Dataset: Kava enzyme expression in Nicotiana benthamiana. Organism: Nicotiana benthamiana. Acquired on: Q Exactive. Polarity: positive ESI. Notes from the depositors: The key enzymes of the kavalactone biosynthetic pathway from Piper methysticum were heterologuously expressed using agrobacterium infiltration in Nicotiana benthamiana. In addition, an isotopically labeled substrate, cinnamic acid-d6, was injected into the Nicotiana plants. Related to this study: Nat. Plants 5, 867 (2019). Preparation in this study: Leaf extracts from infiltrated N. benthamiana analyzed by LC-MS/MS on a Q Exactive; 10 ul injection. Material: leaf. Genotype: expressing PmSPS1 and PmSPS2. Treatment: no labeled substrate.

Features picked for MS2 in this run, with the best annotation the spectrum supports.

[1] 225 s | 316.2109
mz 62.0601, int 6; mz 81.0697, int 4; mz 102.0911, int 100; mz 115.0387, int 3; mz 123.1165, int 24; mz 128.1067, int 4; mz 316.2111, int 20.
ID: C16H30NO5+; most likely C16H29NO5 as [M+H]+. No structure assigned. Likely class: Fatty Acyls.
Structure candidates for C16H29NO5 [M+H]+, most likely first: COC(=O)CCC(=O)OCCN1C(C)(C)CC(O)CC1(C)C 0.11; CC1(C)CC(OC(=O)CCCC(=O)O)CC(C)(C)N1CCO (in silico) 0.03; COC(=O)CCC(=O)OC1CC(C)(C)N(CCO)C(C)(C)C1 (in silico) 0.03; not listed 0.83
Fragment ions: 316.2111 = C16H30NO5+ (precursor); 123.1165 = C9H15+; 102.0911 = C5H12NO+; 62.0601 = C2H8NO+

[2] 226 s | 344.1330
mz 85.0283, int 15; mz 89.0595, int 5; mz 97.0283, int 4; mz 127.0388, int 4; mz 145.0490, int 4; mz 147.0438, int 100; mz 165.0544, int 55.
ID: C15H22NO8+; most likely C15H18O8 as [M+NH4]+. No structure assigned. Likely class: Organooxygen compounds.
Structure candidates for C15H18O8 [M+NH4]+, most likely first: O=C(O)C=Cc1ccc(OC2OC(CO)C(O)C(O)C2O)cc1 0.30; Coumaroyl Hexoside, O=C(C=Cc1ccc(O)cc1)OC1OC(CO)C(O)C(O)C1O 0.08; O=C(O)C=Cc1ccccc1OC1OC(CO)C(O)C(O)C1O 0.05; not listed 0.57
Fragment ions: 165.0544 = C9H9O3+; 147.0438 = C9H7O2+; 145.0490 = C6H9O4+; 127.0388 = C6H7O3+; 89.0595 = C4H9O2+; 85.0283 = C4H5O2+

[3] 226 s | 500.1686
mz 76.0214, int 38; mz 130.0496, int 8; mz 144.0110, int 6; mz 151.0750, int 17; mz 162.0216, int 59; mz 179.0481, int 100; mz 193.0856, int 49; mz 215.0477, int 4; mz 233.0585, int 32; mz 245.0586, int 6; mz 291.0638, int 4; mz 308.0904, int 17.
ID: C21H30N3O9S+; most likely C21H29N3O9S as [M+H]+. No structure assigned. Likely class: Carboxylic acids and derivatives.
Fragment ions: 215.0477 = C8H11N2O3S+; 193.0856 = C11H13O3+; 162.0216 = C5H8NO3S+; 151.0750 = C9H11O2+; 144.0110 = C5H6NO2S+; 130.0496 = C5H8NO3+; 76.0214 = C2H6NS+

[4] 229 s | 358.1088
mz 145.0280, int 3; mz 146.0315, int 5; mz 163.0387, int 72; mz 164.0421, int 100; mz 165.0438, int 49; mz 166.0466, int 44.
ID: Unknown.

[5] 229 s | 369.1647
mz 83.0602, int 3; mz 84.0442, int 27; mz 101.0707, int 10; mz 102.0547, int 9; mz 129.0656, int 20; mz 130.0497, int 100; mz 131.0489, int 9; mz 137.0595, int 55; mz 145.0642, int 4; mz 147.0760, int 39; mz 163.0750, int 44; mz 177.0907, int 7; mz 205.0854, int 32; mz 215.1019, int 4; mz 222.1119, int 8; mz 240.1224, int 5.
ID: C17H25N2O7+; most likely C17H24N2O7 as [M+H]+. No structure assigned. Likely class: Carboxylic acids and derivatives.
Structure candidates for C17H24N2O7 [M+H]+, most likely first: COc1cc(CCC(O)CC(=O)NC(CCC(N)=O)C(=O)O)ccc1O (in silico) 0.20; not listed 0.80
Fragment ions: 240.1224 = C12H18NO4+; 222.1119 = C12H16NO3+; 205.0854 = C12H13O3+; 177.0907 = C11H13O2+; 163.0750 = C10H11O2+; 147.0760 = C5H11N2O3+; 137.0595 = C8H9O2+; 131.0489 = C9H7O+; 130.0497 = C5H8NO3+; 129.0656 = C5H9N2O2+; 102.0547 = C4H8NO2+; 101.0707 = C4H9N2O+; 84.0442 = C4H6NO+

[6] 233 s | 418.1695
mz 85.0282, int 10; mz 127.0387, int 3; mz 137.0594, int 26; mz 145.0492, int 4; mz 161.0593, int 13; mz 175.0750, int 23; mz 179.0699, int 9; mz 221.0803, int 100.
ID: C18H28NO10+; most likely C18H24O10 as [M+NH4]+. No structure assigned.
Fragment ions: 221.0803 = C12H13O4+; 179.0699 = C10H11O3+; 175.0750 = C11H11O2+; 161.0593 = C10H9O2+; 145.0492 = C6H9O4+; 137.0594 = C8H9O2+; 85.0282 = C4H5O2+

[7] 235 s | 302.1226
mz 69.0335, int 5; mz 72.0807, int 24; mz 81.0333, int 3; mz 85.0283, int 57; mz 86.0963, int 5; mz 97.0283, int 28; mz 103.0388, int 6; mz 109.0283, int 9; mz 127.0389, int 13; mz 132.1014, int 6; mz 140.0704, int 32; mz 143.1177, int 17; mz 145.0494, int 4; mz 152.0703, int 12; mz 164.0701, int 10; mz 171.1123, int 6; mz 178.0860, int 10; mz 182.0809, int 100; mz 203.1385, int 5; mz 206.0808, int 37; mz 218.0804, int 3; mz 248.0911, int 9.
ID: C13H20NO7+; most likely C13H19NO7 as [M+H]+. No structure assigned.
Structure candidates for C13H19NO7 [M+H]+, most likely first: CCC1=C(C)C(=O)N(C2OC(CO)C(O)C(O)C2O)C1=O 0.35; not listed 0.65
Fragment ions: 248.0911 = C13H14NO4+; 206.0808 = C11H12NO3+; 182.0809 = C9H12NO3+; 178.0860 = C10H12NO2+; 164.0701 = C9H10NO2+; 152.0703 = C8H10NO2+; 140.0704 = C7H10NO2+; 132.1014 = C6H14NO2+; 127.0389 = C6H7O3+; 109.0283 = C6H5O2+; 103.0388 = C4H7O3+; 97.0283 = C5H5O2+; 86.0963 = C5H12N+; 85.0283 = C4H5O2+; 72.0807 = C4H10N+; 69.0335 = C4H5O+

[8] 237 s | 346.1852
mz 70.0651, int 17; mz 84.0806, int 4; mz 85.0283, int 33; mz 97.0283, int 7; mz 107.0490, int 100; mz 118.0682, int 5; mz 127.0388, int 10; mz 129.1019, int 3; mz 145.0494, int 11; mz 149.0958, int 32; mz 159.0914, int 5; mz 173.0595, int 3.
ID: Ion formula C16H28NO7+; adduct and structure open. Likely class: Fatty Acyls.
Fragment ions: 149.0958 = C10H13O+; 145.0494 = C6H9O4+; 127.0388 = C6H7O3+; 107.0490 = C7H7O+; 97.0283 = C5H5O2+; 85.0283 = C4H5O2+

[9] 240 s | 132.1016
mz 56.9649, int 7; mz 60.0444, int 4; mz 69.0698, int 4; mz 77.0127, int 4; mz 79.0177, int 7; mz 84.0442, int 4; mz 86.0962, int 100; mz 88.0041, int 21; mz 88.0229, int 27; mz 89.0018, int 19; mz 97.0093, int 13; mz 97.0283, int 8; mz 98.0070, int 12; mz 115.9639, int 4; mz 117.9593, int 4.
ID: C6H14NO2+; most likely C6H13NO2 as [M+H]+. No structure assigned. Likely class: Carboxylic acids and derivatives.
Structure candidates for C6H13NO2 [M+H]+, most likely first: Leucine, CC(C)CC(N)C(=O)O 0.32; Isoleucine, CCC(C)C(N)C(=O)O 0.09; not listed 0.59
Fragment ions: 86.0962 = C5H12N+; 84.0442 = C4H6NO+; 69.0698 = C5H9+

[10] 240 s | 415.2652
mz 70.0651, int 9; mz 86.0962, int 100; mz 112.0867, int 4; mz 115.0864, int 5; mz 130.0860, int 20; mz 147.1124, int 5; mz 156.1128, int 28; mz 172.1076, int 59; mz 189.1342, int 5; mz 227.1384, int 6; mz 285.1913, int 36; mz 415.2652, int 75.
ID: C18H35N6O5+; most likely C18H34N6O5 as [M+H]+. No structure assigned. Likely class: Polypeptides.
Fragment ions: 415.2652 = C18H35N6O5+ (precursor); 285.1913 = C13H25N4O3+; 227.1384 = C11H19N2O3+; 189.1342 = C7H17N4O2+; 172.1076 = C7H14N3O2+; 156.1128 = C7H14N3O+; 147.1124 = C6H15N2O2+; 130.0860 = C6H12NO2+; 115.0864 = C5H11N2O+; 86.0962 = C5H12N+; 70.0651 = C4H8N+

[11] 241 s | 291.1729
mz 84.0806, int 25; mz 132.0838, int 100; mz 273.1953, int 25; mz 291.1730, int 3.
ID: C13H27N2O3S+; most likely C13H26N2O3S as [M+H]+. No structure assigned. Likely class: Carboxylic acids and derivatives.
Fragment ions: 291.1730 = C13H27N2O3S+ (precursor); 132.0838 = C6H14NS+; 84.0806 = C5H10N+

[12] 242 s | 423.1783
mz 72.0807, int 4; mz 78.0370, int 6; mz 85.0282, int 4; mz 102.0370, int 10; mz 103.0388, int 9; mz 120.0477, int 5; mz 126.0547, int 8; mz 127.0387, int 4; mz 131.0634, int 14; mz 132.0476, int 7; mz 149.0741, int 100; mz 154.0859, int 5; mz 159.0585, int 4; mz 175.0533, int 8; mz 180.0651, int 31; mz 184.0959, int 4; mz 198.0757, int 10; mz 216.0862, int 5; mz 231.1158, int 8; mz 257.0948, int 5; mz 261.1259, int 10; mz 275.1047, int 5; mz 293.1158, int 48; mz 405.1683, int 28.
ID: C17H31N2O8S+; most likely C17H30N2O8S as [M+H]+. No structure assigned.
Structure candidates for C17H30N2O8S [M+H]+, most likely first: CC(C)(CO)C(O)C(=O)NCCC(=O)NCCSC(=O)CC(O)CCC(=O)O 0.11; CC(O)(CC(=O)O)CC(=O)SCCNC(=O)CCNC(=O)C(O)C(C)(C)CO (in silico) 0.05; not listed 0.84
Fragment ions: 405.1683 = C17H29N2O7S+; 293.1158 = C11H21N2O5S+; 275.1047 = C11H19N2O4S+; 261.1259 = C11H21N2O3S+; 257.0948 = C11H17N2O3S+; 231.1158 = C10H19N2O2S+; 216.0862 = C9H14NO5+; 198.0757 = C9H12NO4+; 184.0959 = C9H14NO3+; 180.0651 = C9H10NO3+; 154.0859 = C8H12NO2+; 149.0741 = C5H13N2OS+; 132.0476 = C5H10NOS+; 131.0634 = C5H11N2S+; 127.0387 = C6H7O3+; 126.0547 = C6H8NO2+; 120.0477 = C4H10NOS+; 103.0388 = C4H7O3+; 102.0370 = C4H8NS+; 78.0370 = C2H8NS+; 72.0807 = C4H10N+

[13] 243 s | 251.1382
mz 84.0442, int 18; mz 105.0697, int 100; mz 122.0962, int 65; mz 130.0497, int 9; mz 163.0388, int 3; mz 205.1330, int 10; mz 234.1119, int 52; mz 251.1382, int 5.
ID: C13H19N2O3+; most likely C13H18N2O3 as [M+H]+. No structure assigned. Likely class: Carboxylic acids and derivatives.
Structure candidates for C13H18N2O3 [M+H]+, most likely first: 2-amino-5-oxo-5-(2-phenylethylamino)pentanoic acid, NC(CCC(=O)NCCc1ccccc1)C(=O)O (in silico) 0.23; not listed 0.77
Fragment ions: 251.1382 = C13H19N2O3+ (precursor); 234.1119 = C13H16NO3+; 205.1330 = C12H17N2O+; 130.0497 = C5H8NO3+; 122.0962 = C8H12N+; 105.0697 = C8H9+; 84.0442 = C4H6NO+

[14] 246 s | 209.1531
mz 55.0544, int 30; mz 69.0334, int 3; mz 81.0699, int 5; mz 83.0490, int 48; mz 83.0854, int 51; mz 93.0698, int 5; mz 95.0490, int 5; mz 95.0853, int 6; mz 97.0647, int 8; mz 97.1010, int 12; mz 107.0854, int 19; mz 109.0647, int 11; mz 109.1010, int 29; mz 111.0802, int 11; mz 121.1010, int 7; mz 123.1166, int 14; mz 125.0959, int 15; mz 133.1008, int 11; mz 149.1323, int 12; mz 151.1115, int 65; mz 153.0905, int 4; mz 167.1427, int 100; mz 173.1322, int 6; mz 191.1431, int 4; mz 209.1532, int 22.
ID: Ion formula C13H21O2+; adduct and structure open.
Fragment ions: 209.1532 = C13H21O2+ (precursor); 191.1431 = C13H19O+; 173.1322 = C13H17+; 167.1427 = C11H19O+; 153.0905 = C9H13O2+; 151.1115 = C10H15O+; 149.1323 = C11H17+; 133.1008 = C10H13+; 125.0959 = C8H13O+; 123.1166 = C9H15+; 121.1010 = C9H13+; 111.0802 = C7H11O+; 109.1010 = C8H13+; 109.0647 = C7H9O+; 107.0854 = C8H11+; 97.1010 = C7H13+; 97.0647 = C6H9O+; 95.0853 = C7H11+; 95.0490 = C6H7O+; 93.0698 = C7H9+; 83.0854 = C6H11+; 83.0490 = C5H7O+; 81.0699 = C6H9+; 55.0544 = C4H7+

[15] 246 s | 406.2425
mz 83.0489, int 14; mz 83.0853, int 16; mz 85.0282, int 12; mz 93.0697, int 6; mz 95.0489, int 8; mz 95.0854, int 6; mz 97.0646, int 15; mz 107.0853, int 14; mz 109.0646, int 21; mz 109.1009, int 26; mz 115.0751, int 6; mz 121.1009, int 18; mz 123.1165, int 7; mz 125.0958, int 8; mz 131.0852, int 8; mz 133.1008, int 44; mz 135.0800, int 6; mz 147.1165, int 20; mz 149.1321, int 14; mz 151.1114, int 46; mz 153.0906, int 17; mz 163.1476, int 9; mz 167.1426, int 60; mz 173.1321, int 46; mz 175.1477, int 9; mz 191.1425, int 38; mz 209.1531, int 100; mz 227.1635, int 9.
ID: C19H36NO8+; most likely C19H32O8 as [M+NH4]+. No structure assigned. Likely class: Prenol lipids.
Fragment ions: 227.1635 = C13H23O3+; 209.1531 = C13H21O2+; 191.1425 = C13H19O+; 175.1477 = C13H19+; 173.1321 = C13H17+; 167.1426 = C11H19O+; 163.1476 = C12H19+; 153.0906 = C9H13O2+; 151.1114 = C10H15O+; 149.1321 = C11H17+; 147.1165 = C11H15+; 135.0800 = C9H11O+; 133.1008 = C10H13+; 131.0852 = C10H11+; 125.0958 = C8H13O+; 123.1165 = C9H15+; 121.1009 = C9H13+; 115.0751 = C6H11O2+; 109.1009 = C8H13+; 109.0646 = C7H9O+; 107.0853 = C8H11+; 97.0646 = C6H9O+; 95.0854 = C7H11+; 95.0489 = C6H7O+; 93.0697 = C7H9+; 85.0282 = C4H5O2+; 83.0853 = C6H11+; 83.0489 = C5H7O+

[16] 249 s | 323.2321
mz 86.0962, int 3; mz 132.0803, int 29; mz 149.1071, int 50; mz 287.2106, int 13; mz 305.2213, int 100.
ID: C18H31N2O3+; most likely C18H30N2O3 as [M+H]+. No structure assigned. Likely class: Pyridines and derivatives.
Fragment ions: 305.2213 = C18H29N2O2+; 287.2106 = C18H27N2O+; 149.1071 = C9H13N2+; 132.0803 = C9H10N+

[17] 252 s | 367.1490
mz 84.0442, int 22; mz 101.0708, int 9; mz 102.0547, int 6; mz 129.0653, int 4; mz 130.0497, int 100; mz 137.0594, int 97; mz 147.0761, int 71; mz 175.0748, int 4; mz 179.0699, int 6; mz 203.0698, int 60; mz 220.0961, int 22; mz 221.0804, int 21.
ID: C17H23N2O7+; most likely C17H22N2O7 as [M+H]+. No structure assigned.
Fragment ions: 221.0804 = C12H13O4+; 220.0961 = C12H14NO3+; 203.0698 = C12H11O3+; 179.0699 = C10H11O3+; 175.0748 = C11H11O2+; 147.0761 = C5H11N2O3+; 137.0594 = C8H9O2+; 130.0497 = C5H8NO3+; 102.0547 = C4H8NO2+; 101.0708 = C4H9N2O+; 84.0442 = C4H6NO+

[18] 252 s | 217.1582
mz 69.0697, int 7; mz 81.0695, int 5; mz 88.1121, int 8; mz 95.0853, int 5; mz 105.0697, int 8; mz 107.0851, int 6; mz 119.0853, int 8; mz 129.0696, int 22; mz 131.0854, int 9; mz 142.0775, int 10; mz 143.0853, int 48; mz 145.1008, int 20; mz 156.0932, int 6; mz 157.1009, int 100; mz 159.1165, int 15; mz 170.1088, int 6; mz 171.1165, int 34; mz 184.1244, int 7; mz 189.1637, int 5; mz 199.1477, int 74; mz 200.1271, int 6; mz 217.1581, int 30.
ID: Ion formula C15H21O+; adduct and structure open. Likely class: Prenol lipids.
Fragment ions: 217.1581 = C15H21O+ (precursor); 199.1477 = C15H19+; 189.1637 = C14H21+; 171.1165 = C13H15+; 159.1165 = C12H15+; 157.1009 = C12H13+; 145.1008 = C11H13+; 143.0853 = C11H11+; 131.0854 = C10H11+; 129.0696 = C10H9+; 119.0853 = C9H11+; 107.0851 = C8H11+; 105.0697 = C8H9+; 95.0853 = C7H11+; 81.0695 = C6H9+; 69.0697 = C5H9+

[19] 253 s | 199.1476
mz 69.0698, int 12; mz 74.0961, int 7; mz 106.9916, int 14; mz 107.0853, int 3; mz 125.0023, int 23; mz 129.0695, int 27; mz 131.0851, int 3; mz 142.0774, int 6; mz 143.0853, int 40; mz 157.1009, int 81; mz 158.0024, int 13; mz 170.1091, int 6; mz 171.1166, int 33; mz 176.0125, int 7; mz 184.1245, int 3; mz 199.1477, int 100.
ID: Ion formula C15H19+; adduct and structure open.
Fragment ions: 199.1477 = C15H19+ (precursor); 171.1166 = C13H15+; 157.1009 = C12H13+; 143.0853 = C11H11+; 129.0695 = C10H9+; 69.0698 = C5H9+

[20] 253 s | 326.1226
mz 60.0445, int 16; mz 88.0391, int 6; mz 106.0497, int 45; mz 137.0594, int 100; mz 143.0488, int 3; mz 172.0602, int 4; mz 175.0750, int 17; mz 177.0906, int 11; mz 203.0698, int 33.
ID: C15H20NO7+; most likely C15H19NO7 as [M+H]+. No structure assigned.
Structure candidates for C15H19NO7 [M+H]+, most likely first: COc1cc(CCC(=O)CC(=O)NC(CO)C(=O)O)ccc1O (in silico) 0.13; not listed 0.87
Fragment ions: 203.0698 = C12H11O3+; 177.0906 = C11H13O2+; 175.0750 = C11H11O2+; 137.0594 = C8H9O2+; 106.0497 = C3H8NO3+; 88.0391 = C3H6NO2+; 60.0445 = C2H6NO+

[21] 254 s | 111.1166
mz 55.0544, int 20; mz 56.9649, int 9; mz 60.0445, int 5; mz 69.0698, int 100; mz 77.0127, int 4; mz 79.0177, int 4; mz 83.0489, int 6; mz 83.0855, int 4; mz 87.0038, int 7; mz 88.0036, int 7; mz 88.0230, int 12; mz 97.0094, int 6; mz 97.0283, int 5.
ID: Ion formula C8H15+; adduct and structure open.
Fragment ions: 69.0698 = C5H9+; 55.0544 = C4H7+

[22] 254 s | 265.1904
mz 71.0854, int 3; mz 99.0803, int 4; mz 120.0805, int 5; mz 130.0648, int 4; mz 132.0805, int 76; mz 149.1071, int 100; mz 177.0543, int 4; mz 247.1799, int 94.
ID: Ion formula C15H25N2O2+; adduct and structure open.
Fragment ions: 247.1799 = C15H23N2O+; 149.1071 = C9H13N2+; 132.0805 = C9H10N+; 130.0648 = C9H8N+; 120.0805 = C8H10N+
